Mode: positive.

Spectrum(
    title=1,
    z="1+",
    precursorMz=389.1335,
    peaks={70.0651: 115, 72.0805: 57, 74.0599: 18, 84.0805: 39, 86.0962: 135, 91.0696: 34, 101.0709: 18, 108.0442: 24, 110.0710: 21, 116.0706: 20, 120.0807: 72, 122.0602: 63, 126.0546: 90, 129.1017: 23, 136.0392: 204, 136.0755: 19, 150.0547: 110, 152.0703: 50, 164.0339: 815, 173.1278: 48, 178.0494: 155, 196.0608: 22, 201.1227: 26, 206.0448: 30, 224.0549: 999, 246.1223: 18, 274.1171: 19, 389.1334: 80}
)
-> Ion C19H21N2O7+, likely [M+H]+ of C19H20N2O7; structure open. Likely class: Carboxylic acids and derivatives. tR 3.8 min.
Assigned peaks: 70.0651 C4H8N+; 72.0805 C4H10N+; 86.0962 C5H12N+; 120.0807 C8H10N+; 122.0602 C7H8NO+; 126.0546 C6H8NO2+; 136.0392 C7H6NO2+; 150.0547 C8H8NO2+; 152.0703 C8H10NO2+; 164.0339 C8H6NO3+; 178.0494 C9H8NO3+; 224.0549 C10H10NO5+ (loss of C9H11NO2); 389.1334 C19H21N2O7+ (precursor)

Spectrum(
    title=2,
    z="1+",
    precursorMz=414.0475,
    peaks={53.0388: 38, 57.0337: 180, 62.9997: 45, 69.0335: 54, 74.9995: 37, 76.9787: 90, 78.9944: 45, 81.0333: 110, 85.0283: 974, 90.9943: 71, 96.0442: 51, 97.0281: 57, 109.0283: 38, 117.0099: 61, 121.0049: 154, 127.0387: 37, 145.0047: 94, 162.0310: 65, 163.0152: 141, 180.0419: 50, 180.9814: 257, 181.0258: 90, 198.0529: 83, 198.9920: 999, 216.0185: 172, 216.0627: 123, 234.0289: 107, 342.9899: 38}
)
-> Formula C12H19Cl3O8, ion [M+NH4]+. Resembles Sucralose (OCC1OC(OC2(CCl)OC(CCl)C(O)C2O)C(O)C(O)C1Cl) but not peak for peak; possibly an isomer. Class: Organooxygen compounds. tR 3.8 min.
Assigned peaks: 85.0283 C4H5O2+; 90.9943 C3H4ClO+; 121.0049 C4H6ClO2+; 127.0387 C6H7O3+; 145.0047 C6H6ClO2+; 163.0152 C6H8ClO3+; 180.0419 C6H11ClNO3+; 180.9814 C6H7Cl2O2+; 181.0258 C6H10ClO4+; 198.0529 C6H13ClNO4+; 198.9920 C6H9Cl2O3+; 216.0185 C6H12Cl2NO3+ (loss of C6H11ClO5); 216.0627 C6H15ClNO5+ (loss of C6H8Cl2O3); 234.0289 C6H14Cl2NO4+ (loss of C6H9ClO4); 342.9899 C12H14Cl3O5+ (loss of H9NO3)

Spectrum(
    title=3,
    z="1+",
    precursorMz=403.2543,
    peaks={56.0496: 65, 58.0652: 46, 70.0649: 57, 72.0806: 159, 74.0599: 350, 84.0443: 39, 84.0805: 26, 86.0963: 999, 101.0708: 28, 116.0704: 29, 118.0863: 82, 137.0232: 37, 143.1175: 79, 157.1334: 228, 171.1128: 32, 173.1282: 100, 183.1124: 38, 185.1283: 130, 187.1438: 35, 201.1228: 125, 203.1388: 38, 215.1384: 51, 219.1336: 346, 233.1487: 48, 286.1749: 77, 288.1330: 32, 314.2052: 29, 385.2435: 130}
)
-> Best ion formula, uncertain: C18H35N4O6+. tR 3.9 min.
Assigned peaks: 56.0496 C3H6N+; 58.0652 C3H8N+; 70.0649 C4H8N+; 72.0806 C4H10N+; 74.0599 C3H8NO+; 86.0963 C5H12N+; 118.0863 C5H12NO2+; 143.1175 C7H15N2O+; 157.1334 C8H17N2O+; 173.1282 C8H17N2O2+; 185.1283 C9H17N2O2+; 201.1228 C9H17N2O3+; 215.1384 C10H19N2O3+ (loss of C8H16N2O3); 219.1336 C9H19N2O4+ (loss of C9H16N2O2); 233.1487 C10H21N2O4+ (loss of C8H14N2O2); 286.1749 C13H24N3O4+ (loss of C5H11NO2); 385.2435 C18H33N4O5+ (loss of H2O)

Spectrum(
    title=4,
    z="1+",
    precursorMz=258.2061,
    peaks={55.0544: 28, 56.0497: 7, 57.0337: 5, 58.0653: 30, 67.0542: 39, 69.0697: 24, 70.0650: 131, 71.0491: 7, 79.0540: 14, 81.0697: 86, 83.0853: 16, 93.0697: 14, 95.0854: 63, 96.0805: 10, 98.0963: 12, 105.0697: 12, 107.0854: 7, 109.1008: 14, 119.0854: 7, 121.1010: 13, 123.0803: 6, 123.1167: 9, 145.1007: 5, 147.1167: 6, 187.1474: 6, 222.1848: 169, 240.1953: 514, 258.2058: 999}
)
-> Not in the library, but it fragments like swainsonine (OC1CN2CCCC(O)C2C1O) offset by +84.0939 = +C6H12. Formula C14H27NO3, [M+H]+. Treat the relationship as a lead only. tR 3.9 min.
Assigned peaks: 67.0542 C5H7+ (loss of C9H21NO3); 69.0697 C5H9+ (loss of C9H19NO3); 70.0650 C4H8N+ (loss of C10H20O3); 71.0491 C4H7O+ (loss of C10H21NO2); 79.0540 C6H7+ (loss of C8H21NO3); 81.0697 C6H9+ (loss of C8H19NO3); 93.0697 C7H9+ (loss of C7H19NO3); 96.0805 C6H10N+ (loss of C8H18O3); 222.1848 C14H24NO+ (loss of 2 H2O); 240.1953 C14H26NO2+ (loss of H2O); 258.2058 C14H28NO3+ (precursor)

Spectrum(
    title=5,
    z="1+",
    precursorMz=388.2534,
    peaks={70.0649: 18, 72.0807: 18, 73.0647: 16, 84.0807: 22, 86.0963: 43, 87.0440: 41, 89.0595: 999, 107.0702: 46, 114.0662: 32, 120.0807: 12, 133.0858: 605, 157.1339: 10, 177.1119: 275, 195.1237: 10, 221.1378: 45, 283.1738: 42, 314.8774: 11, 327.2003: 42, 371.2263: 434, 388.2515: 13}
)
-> [M+NH4]+ of C16H34O9: Octaethylene glycol, OCCOCCOCCOCCOCCOCCOCCOCCO. Likely class: Organooxygen compounds. tR 3.9 min.
Chance of each structure for C16H34O9 [M+NH4]+: 91% Octaethylene glycol, OCCOCCOCCOCCOCCOCCOCCOCCO; 9% other
Assigned peaks: 87.0440 C4H7O2+; 89.0595 C4H9O2+; 107.0702 C4H11O3+; 133.0858 C6H13O3+; 177.1119 C8H17O4+; 283.1738 C12H27O7+ (loss of C4H11NO2); 327.2003 C14H31O8+ (loss of C2H7NO); 371.2263 C16H35O9+ (loss of NH3); 388.2515 C16H38NO9+ (precursor)

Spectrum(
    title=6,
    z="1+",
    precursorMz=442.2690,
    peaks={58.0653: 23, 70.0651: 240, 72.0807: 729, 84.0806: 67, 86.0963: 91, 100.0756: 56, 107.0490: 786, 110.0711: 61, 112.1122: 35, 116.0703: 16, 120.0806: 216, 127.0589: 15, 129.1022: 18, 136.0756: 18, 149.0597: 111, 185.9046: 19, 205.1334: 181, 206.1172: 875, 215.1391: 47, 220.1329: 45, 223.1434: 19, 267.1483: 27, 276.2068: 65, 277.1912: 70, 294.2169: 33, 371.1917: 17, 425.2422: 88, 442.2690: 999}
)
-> Ion C25H36N3O4+, likely [M+H]+ of C25H35N3O4; structure open. Likely class: Phenols. tR 3.9 min.
Chance of each structure for C25H35N3O4 [M+H]+: 17% NCCCCN(CCCNC(=O)CCc1ccc(O)cc1)C(=O)CCc1ccc(O)cc1 (in silico); 3% O=C(CCc1ccc(O)cc1)NCCCCNCCCNC(=O)CCc1ccc(O)cc1 (in silico); 80% other
Assigned peaks: 70.0651 C4H8N+; 72.0807 C4H10N+; 84.0806 C5H10N+; 86.0963 C5H12N+; 100.0756 C5H10NO+; 107.0490 C7H7O+; 110.0711 C5H8N3+; 120.0806 C8H10N+; 149.0597 C9H9O2+; 205.1334 C12H17N2O+; 206.1172 C12H16NO2+; 215.1391 C10H19N2O3+; 220.1329 C13H18NO2+; 276.2068 C16H26N3O+ (loss of C9H10O3); 277.1912 C16H25N2O2+ (loss of C9H11NO2); 425.2422 C25H33N2O4+ (loss of NH3); 442.2690 C25H36N3O4+ (precursor)

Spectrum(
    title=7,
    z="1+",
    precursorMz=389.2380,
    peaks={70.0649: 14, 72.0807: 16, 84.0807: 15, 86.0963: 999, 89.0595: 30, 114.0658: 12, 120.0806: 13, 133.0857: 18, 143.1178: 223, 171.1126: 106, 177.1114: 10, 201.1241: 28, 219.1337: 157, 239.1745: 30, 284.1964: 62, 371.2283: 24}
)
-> Ion C17H33N4O6+, likely [M+H]+ of C17H32N4O6; structure open. Likely class: Polypeptides. tR 3.9 min.
Assigned peaks: 86.0963 C5H12N+; 143.1178 C7H15N2O+; 171.1126 C8H15N2O2+; 219.1337 C9H19N2O4+ (loss of C8H14N2O2); 284.1964 C14H26N3O3+ (loss of C3H7NO3)

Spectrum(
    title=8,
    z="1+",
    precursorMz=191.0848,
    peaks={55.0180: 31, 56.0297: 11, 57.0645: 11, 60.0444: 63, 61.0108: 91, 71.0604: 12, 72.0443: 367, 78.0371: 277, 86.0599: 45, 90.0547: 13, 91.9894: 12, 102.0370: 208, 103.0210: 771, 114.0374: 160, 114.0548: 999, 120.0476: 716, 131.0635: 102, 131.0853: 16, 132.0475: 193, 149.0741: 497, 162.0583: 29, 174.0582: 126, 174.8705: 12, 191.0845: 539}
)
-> The ion is C7H15N2O2S+. Likely class: Carboxylic acids and derivatives. tR 3.9 min.
Assigned peaks: 60.0444 C2H6NO+ (loss of C5H9NOS); 61.0108 C2H5S+ (loss of C5H10N2O2); 72.0443 C3H6NO+ (loss of C4H9NOS); 78.0371 C2H8NS+ (loss of C5H7NO2); 86.0599 C4H8NO+ (loss of C3H7NOS); 102.0370 C4H8NS+ (loss of C3H7NO2); 103.0210 C4H7OS+ (loss of C3H8N2O); 114.0374 C5H8NS+ (loss of C2H7NO2); 114.0548 C5H8NO2+ (loss of C2H7NS); 120.0476 C4H10NOS+ (loss of C3H5NO); 131.0635 C5H11N2S+ (loss of C2H4O2); 132.0475 C5H10NOS+ (loss of C2H5NO); 149.0741 C5H13N2OS+ (loss of C2H2O); 174.0582 C7H12NO2S+ (loss of NH3); 191.0845 C7H15N2O2S+ (precursor)

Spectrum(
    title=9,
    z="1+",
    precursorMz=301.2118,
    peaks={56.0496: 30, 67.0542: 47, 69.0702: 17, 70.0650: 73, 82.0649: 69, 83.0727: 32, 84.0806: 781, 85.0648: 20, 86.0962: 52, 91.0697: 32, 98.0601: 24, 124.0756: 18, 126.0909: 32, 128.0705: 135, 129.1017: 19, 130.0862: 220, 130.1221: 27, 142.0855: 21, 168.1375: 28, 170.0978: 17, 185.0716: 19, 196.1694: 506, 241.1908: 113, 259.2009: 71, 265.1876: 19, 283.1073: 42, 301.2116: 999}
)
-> Ion C15H29N2O4+, likely [M+H]+ of C15H28N2O4; structure open. Likely class: Carboxylic acids and derivatives. tR 3.9 min.
Chance of each structure for C15H28N2O4 [M+H]+: 18% CCCCCCC(=O)NCCCCC(NC(C)=O)C(=O)O (in silico); 4% CCCCCCC(=O)NC(CCCCNC(C)=O)C(=O)O (in silico); 78% other
Assigned peaks: 67.0542 C5H7+; 70.0650 C4H8N+; 82.0649 C5H8N+; 84.0806 C5H10N+; 86.0962 C5H12N+; 126.0909 C7H12NO+ (loss of C8H17NO3); 128.0705 C6H10NO2+ (loss of C9H19NO2); 130.0862 C6H12NO2+ (loss of C9H17NO2); 196.1694 C12H22NO+ (loss of C3H7NO3); 241.1908 C13H25N2O2+ (loss of C2H4O2); 259.2009 C13H27N2O3+ (loss of C2H2O); 301.2116 C15H29N2O4+ (precursor)

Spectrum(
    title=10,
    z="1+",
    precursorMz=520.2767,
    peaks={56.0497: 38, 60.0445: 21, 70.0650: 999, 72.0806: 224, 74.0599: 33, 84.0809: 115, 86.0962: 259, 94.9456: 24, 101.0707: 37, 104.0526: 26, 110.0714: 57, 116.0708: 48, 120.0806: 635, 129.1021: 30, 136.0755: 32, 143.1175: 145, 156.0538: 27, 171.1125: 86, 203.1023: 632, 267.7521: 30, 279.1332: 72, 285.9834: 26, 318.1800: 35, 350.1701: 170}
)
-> Ion C25H38N5O7+, likely [M+H]+ of C25H37N5O7; structure open. Likely class: Polypeptides. tR 3.9 min.
Chance of each structure for C25H37N5O7 [M+H]+: 14% CC(N)C(=O)NC(C(=O)NC(Cc1ccccc1)C(=O)N1CCCC1C(=O)NC(CO)C(=O)O)C(C)C (in silico); 86% other
Assigned peaks: 70.0650 C4H8N+; 72.0806 C4H10N+; 84.0809 C5H10N+; 86.0962 C5H12N+; 110.0714 C5H8N3+; 116.0708 C5H10NO2+; 120.0806 C8H10N+; 143.1175 C7H15N2O+; 171.1125 C8H15N2O2+; 203.1023 C8H15N2O4+; 279.1332 C14H19N2O4+; 350.1701 C17H24N3O5+ (loss of C8H14N2O2)

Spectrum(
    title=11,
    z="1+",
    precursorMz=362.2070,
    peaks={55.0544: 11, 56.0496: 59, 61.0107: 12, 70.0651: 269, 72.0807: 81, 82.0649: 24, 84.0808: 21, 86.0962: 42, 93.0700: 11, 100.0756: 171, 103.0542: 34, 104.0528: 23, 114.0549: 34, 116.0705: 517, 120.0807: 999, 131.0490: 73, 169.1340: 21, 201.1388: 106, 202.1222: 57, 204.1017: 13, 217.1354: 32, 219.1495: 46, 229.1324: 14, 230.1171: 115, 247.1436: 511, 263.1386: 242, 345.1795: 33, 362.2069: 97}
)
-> Ion C19H28N3O4+, likely [M+H]+ of C19H27N3O4; structure open. Likely class: Carboxylic acids and derivatives. tR 4.0 min.
Chance of each structure for C19H27N3O4 [M+H]+: 17% NCCCCC(=O)NC(Cc1ccccc1)C(=O)N1CCCC1C(=O)O (in silico); 4% Val-Phe-Pro, CC(C)C(N)C(=O)NC(Cc1ccccc1)C(=O)N1CCCC1C(=O)O; 79% other
Assigned peaks: 56.0496 C3H6N+; 70.0651 C4H8N+; 72.0807 C4H10N+; 86.0962 C5H12N+; 100.0756 C5H10NO+; 116.0705 C5H10NO2+; 120.0807 C8H10N+; 131.0490 C9H7O+; 201.1388 C13H17N2+ (loss of C6H11NO4); 202.1222 C13H16NO+ (loss of C6H12N2O3); 219.1495 C13H19N2O+ (loss of C6H9NO3); 230.1171 C14H16NO2+ (loss of C5H12N2O2); 247.1436 C14H19N2O2+ (loss of C5H9NO2); 263.1386 C14H19N2O3+ (loss of C5H9NO); 362.2069 C19H28N3O4+ (precursor)

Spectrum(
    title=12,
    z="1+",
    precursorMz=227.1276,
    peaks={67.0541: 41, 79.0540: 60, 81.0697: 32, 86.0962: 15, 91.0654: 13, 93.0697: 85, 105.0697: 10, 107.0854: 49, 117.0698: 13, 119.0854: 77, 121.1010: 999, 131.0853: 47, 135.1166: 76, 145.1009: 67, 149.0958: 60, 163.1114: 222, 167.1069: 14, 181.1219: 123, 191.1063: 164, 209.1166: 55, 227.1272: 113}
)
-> The ion is C12H19O4+. tR 4.0 min.
Assigned peaks: 67.0541 C5H7+ (loss of C7H12O4); 79.0540 C6H7+ (loss of C6H12O4); 93.0697 C7H9+ (loss of C5H10O4); 107.0854 C8H11+ (loss of C4H8O4); 119.0854 C9H11+ (loss of C3H8O4); 121.1010 C9H13+ (loss of C3H6O4); 131.0853 C10H11+ (loss of C2H8O4); 135.1166 C10H15+ (loss of C2H4O4); 145.1009 C11H13+ (loss of CH6O4); 149.0958 C10H13O+ (loss of C2H6O3); 163.1114 C11H15O+ (loss of CH2O2 + H2O); 181.1219 C11H17O2+ (loss of CH2O2); 191.1063 C12H15O2+ (loss of 2 H2O); 209.1166 C12H17O3+ (loss of H2O); 227.1272 C12H19O4+ (precursor)

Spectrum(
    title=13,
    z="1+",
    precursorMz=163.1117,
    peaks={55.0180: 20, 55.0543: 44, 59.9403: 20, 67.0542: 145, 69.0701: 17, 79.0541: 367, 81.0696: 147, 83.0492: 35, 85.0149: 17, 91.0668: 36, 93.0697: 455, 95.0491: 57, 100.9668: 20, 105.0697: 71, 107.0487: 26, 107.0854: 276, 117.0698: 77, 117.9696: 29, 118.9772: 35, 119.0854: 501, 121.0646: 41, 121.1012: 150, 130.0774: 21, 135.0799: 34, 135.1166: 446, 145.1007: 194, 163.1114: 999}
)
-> The ion is C11H15O+. tR 4.0 min.
Assigned peaks: 55.0180 C3H3O+ (loss of C8H12); 55.0543 C4H7+ (loss of C7H8O); 67.0542 C5H7+ (loss of C6H8O); 79.0541 C6H7+ (loss of C5H8O); 81.0696 C6H9+ (loss of C5H6O); 83.0492 C5H7O+ (loss of C6H8); 93.0697 C7H9+ (loss of C4H6O); 95.0491 C6H7O+ (loss of C5H8); 105.0697 C8H9+ (loss of C3H6O); 107.0487 C7H7O+ (loss of C4H8); 107.0854 C8H11+ (loss of C3H4O); 117.0698 C9H9+ (loss of C2H6O); 119.0854 C9H11+ (loss of C2H4O); 121.0646 C8H9O+ (loss of C3H6); 121.1012 C9H13+ (loss of C2H2O); 135.0799 C9H11O+ (loss of C2H4); 135.1166 C10H15+ (loss of CO); 145.1007 C11H13+ (loss of H2O); 163.1114 C11H15O+ (precursor)

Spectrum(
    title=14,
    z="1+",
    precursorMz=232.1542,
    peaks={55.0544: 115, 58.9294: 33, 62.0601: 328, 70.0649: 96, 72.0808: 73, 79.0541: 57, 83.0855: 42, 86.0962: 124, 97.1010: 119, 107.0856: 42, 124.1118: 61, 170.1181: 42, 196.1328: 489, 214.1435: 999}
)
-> The ion is C11H22NO4+. Likely class: Hydroxy acids and derivatives. tR 4.0 min.
Assigned peaks: 55.0544 C4H7+ (loss of C7H15NO4); 62.0601 C2H8NO+ (loss of C9H14O3); 70.0649 C4H8N+ (loss of C7H14O4); 72.0808 C4H10N+ (loss of C7H12O4); 79.0541 C6H7+ (loss of C5H15NO4); 83.0855 C6H11+ (loss of C5H11NO4); 86.0962 C5H12N+ (loss of C6H10O4); 97.1010 C7H13+ (loss of C4H9NO4); 107.0856 C8H11+ (loss of C3H11NO4); 124.1118 C8H14N+ (loss of C3H8O4); 170.1181 C9H16NO2+ (loss of C2H6O2); 196.1328 C11H18NO2+ (loss of 2 H2O); 214.1435 C11H20NO3+ (loss of H2O)

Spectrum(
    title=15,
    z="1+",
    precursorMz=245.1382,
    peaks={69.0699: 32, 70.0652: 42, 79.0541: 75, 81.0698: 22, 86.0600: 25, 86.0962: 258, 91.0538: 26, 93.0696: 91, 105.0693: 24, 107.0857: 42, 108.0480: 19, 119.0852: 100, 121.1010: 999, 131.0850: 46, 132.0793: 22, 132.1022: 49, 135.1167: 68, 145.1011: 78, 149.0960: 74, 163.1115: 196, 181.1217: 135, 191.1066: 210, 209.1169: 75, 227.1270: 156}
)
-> Ion C12H21O5+; neutral C12H20O5, RDBE 3; structure open. tR 4.0 min.
Assigned peaks: 79.0541 C6H7+ (loss of C6H14O5); 93.0696 C7H9+ (loss of C5H12O5); 107.0857 C8H11+ (loss of C4H10O5); 119.0852 C9H11+ (loss of C3H10O5); 121.1010 C9H13+ (loss of C3H8O5); 131.0850 C10H11+ (loss of C2H10O5); 135.1167 C10H15+ (loss of C2H6O5); 145.1011 C11H13+ (loss of CH8O5); 149.0960 C10H13O+ (loss of C2H8O4); 163.1115 C11H15O+ (loss of CH6O4); 181.1217 C11H17O2+ (loss of CH2O2 + H2O); 191.1066 C12H15O2+ (loss of 3 H2O); 209.1169 C12H17O3+ (loss of 2 H2O); 227.1270 C12H19O4+ (loss of H2O)

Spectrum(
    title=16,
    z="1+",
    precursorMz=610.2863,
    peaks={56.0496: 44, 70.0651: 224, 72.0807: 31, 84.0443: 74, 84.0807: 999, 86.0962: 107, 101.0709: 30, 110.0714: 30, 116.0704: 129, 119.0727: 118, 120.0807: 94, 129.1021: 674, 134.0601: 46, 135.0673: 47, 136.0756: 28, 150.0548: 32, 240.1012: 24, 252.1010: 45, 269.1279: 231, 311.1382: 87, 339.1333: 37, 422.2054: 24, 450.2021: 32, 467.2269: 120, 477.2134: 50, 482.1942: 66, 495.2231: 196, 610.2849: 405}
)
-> Ion C31H40N5O8+, likely [M+H]+ of C31H39N5O8; structure open. Likely class: Carboxylic acids and derivatives. tR 4.0 min.
Assigned peaks: 56.0496 C3H6N+; 70.0651 C4H8N+; 84.0443 C4H6NO+; 84.0807 C5H10N+; 86.0962 C5H12N+; 116.0704 C5H10NO2+; 119.0727 C8H9N+•; 120.0807 C8H10N+; 129.1021 C6H13N2O+; 134.0601 C8H8NO+; 252.1010 C16H14NO2+; 269.1279 C16H17N2O2+; 311.1382 C18H19N2O3+; 467.2269 C25H31N4O5+ (loss of C6H9NO3); 477.2134 C26H29N4O5+ (loss of C5H11NO3); 495.2231 C26H31N4O6+ (loss of C5H9NO2); 610.2849 C31H40N5O8+ (precursor)

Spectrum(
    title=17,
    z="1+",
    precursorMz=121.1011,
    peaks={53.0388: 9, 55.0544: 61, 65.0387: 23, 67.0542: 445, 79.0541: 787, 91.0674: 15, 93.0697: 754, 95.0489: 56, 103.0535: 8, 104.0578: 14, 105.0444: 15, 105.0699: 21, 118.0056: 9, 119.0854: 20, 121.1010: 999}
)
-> The ion is C9H13+. tR 4.0 min.
Assigned peaks: 55.0544 C4H7+ (loss of C5H6); 67.0542 C5H7+ (loss of C4H6); 79.0541 C6H7+ (loss of C3H6); 93.0697 C7H9+ (loss of C2H4); 121.1010 C9H13+ (precursor)

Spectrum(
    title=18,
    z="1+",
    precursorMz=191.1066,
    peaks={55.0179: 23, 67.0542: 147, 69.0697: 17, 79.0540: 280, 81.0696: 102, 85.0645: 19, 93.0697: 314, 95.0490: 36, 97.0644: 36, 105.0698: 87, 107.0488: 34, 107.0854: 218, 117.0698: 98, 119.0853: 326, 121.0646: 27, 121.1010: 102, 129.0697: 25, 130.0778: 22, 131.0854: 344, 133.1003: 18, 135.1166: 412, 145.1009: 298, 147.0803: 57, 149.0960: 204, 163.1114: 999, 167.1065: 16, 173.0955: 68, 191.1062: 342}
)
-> The ion is C12H15O2+. tR 4.0 min.
Assigned peaks: 67.0542 C5H7+ (loss of C7H8O2); 79.0540 C6H7+ (loss of C6H8O2); 81.0696 C6H9+ (loss of C6H6O2); 93.0697 C7H9+ (loss of C5H6O2); 105.0698 C8H9+ (loss of C4H6O2); 107.0854 C8H11+ (loss of C4H4O2); 117.0698 C9H9+ (loss of C3H6O2); 119.0853 C9H11+ (loss of C3H4O2); 121.1010 C9H13+ (loss of C3H2O2); 131.0854 C10H11+ (loss of C2H4O2); 135.1166 C10H15+ (loss of C2O2); 145.1009 C11H13+ (loss of CH2O2); 147.0803 C10H11O+ (loss of C2H4O); 149.0960 C10H13O+ (loss of C2H2O); 163.1114 C11H15O+ (loss of CO); 173.0955 C12H13O+ (loss of H2O); 191.1062 C12H15O2+ (precursor)

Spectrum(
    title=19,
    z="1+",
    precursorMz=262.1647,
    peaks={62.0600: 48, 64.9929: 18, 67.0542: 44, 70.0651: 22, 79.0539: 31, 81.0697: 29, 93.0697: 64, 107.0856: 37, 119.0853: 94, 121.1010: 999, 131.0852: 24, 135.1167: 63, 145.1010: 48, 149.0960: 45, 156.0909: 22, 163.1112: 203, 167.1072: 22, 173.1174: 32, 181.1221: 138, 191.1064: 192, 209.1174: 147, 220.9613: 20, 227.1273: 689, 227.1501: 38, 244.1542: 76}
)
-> The ion is C12H24NO5+. tR 4.0 min.
Assigned peaks: 67.0542 C5H7+ (loss of C7H17NO5); 93.0697 C7H9+ (loss of C5H15NO5); 119.0853 C9H11+ (loss of C3H13NO5); 121.1010 C9H13+ (loss of C3H11NO5); 135.1167 C10H15+ (loss of C2H9NO5); 145.1010 C11H13+ (loss of CH11NO5); 149.0960 C10H13O+ (loss of C2H11NO4); 163.1112 C11H15O+ (loss of CH9NO4); 181.1221 C11H17O2+ (loss of CH7NO3); 191.1064 C12H15O2+ (loss of H9NO3); 209.1174 C12H17O3+ (loss of 2 H2O + NH3); 227.1273 C12H19O4+ (loss of H2O + NH3); 244.1542 C12H22NO4+ (loss of H2O)

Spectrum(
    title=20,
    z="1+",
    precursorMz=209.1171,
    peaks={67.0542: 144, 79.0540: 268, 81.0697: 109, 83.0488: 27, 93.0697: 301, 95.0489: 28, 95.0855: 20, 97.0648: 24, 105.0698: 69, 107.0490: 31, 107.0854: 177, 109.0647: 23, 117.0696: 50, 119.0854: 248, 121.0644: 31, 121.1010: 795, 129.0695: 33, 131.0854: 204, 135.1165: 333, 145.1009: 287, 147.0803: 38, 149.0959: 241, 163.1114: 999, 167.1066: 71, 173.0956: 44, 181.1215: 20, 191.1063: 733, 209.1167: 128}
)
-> The ion is C12H17O3+. tR 4.0 min.
Assigned peaks: 67.0542 C5H7+ (loss of C7H10O3); 79.0540 C6H7+ (loss of C6H10O3); 81.0697 C6H9+ (loss of C6H8O3); 93.0697 C7H9+ (loss of C5H8O3); 105.0698 C8H9+ (loss of C4H8O3); 107.0854 C8H11+ (loss of C4H6O3); 117.0696 C9H9+ (loss of C3H8O3); 119.0854 C9H11+ (loss of C3H6O3); 121.1010 C9H13+ (loss of C3H4O3); 131.0854 C10H11+ (loss of C2H6O3); 135.1165 C10H15+ (loss of C2H2O3); 145.1009 C11H13+ (loss of CH2O2 + H2O); 149.0959 C10H13O+ (loss of C2H4O2); 163.1114 C11H15O+ (loss of CH2O2); 167.1066 C10H15O2+ (loss of C2H2O); 173.0956 C12H13O+ (loss of 2 H2O); 191.1063 C12H15O2+ (loss of H2O); 209.1167 C12H17O3+ (precursor)

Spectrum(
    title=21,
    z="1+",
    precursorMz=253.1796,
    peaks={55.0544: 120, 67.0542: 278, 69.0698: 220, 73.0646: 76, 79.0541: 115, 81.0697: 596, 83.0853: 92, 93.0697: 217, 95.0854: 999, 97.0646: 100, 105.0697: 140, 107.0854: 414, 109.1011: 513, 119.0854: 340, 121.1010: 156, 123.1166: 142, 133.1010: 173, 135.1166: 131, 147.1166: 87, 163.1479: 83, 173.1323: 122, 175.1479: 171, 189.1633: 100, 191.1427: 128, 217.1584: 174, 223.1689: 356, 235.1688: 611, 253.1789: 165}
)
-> Ion C15H25O3+, likely [M+H]+ of C15H24O3; structure open. tR 4.0 min.
Assigned peaks: 55.0544 C4H7+ (loss of C11H18O3); 67.0542 C5H7+ (loss of C10H18O3); 69.0698 C5H9+ (loss of C10H16O3); 73.0646 C4H9O+ (loss of C11H16O2); 79.0541 C6H7+ (loss of C9H18O3); 81.0697 C6H9+ (loss of C9H16O3); 83.0853 C6H11+ (loss of C9H14O3); 93.0697 C7H9+ (loss of C8H16O3); 95.0854 C7H11+ (loss of C8H14O3); 97.0646 C6H9O+ (loss of C9H16O2); 105.0697 C8H9+ (loss of C7H16O3); 107.0854 C8H11+ (loss of C7H14O3); 109.1011 C8H13+ (loss of C7H12O3); 119.0854 C9H11+ (loss of C6H14O3); 121.1010 C9H13+ (loss of C6H12O3); 123.1166 C9H15+ (loss of C6H10O3); 133.1010 C10H13+ (loss of C5H12O3); 135.1166 C10H15+ (loss of C5H10O3); 147.1166 C11H15+ (loss of C4H10O3); 163.1479 C12H19+ (loss of C3H6O3); 173.1323 C13H17+ (loss of C2H8O3); 175.1479 C13H19+ (loss of C2H6O3); 189.1633 C14H21+ (loss of CH2O2 + H2O); 191.1427 C13H19O+ (loss of C2H6O2); 217.1584 C15H21O+ (loss of 2 H2O); 223.1689 C14H23O2+ (loss of CH2O); 235.1688 C15H23O2+ (loss of H2O); 253.1789 C15H25O3+ (precursor)

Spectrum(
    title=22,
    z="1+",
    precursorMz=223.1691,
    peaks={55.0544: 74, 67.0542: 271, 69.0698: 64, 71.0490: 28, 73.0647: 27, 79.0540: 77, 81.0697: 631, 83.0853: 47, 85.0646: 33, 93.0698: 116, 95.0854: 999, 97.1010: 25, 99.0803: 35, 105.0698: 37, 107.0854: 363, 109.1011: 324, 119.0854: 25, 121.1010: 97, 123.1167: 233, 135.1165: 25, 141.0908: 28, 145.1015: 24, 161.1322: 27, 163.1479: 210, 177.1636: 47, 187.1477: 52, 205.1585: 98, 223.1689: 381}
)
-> The ion is C14H23O2+. tR 4.0 min.
Assigned peaks: 55.0544 C4H7+ (loss of C10H16O2); 67.0542 C5H7+ (loss of C9H16O2); 69.0698 C5H9+ (loss of C9H14O2); 79.0540 C6H7+ (loss of C8H16O2); 81.0697 C6H9+ (loss of C8H14O2); 83.0853 C6H11+ (loss of C8H12O2); 93.0698 C7H9+ (loss of C7H14O2); 95.0854 C7H11+ (loss of C7H12O2); 107.0854 C8H11+ (loss of C6H12O2); 109.1011 C8H13+ (loss of C6H10O2); 121.1010 C9H13+ (loss of C5H10O2); 123.1167 C9H15+ (loss of C5H8O2); 163.1479 C12H19+ (loss of C2H4O2); 177.1636 C13H21+ (loss of CH2O2); 187.1477 C14H19+ (loss of 2 H2O); 205.1585 C14H21O+ (loss of H2O); 223.1689 C14H23O2+ (precursor)

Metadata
Sample origin: Mus musculus
Mass spectrometer: Q Exactive
Material: cecum
Extract: 70% methanol
Dataset: BAAT knockout mouse metabolome
MassIVE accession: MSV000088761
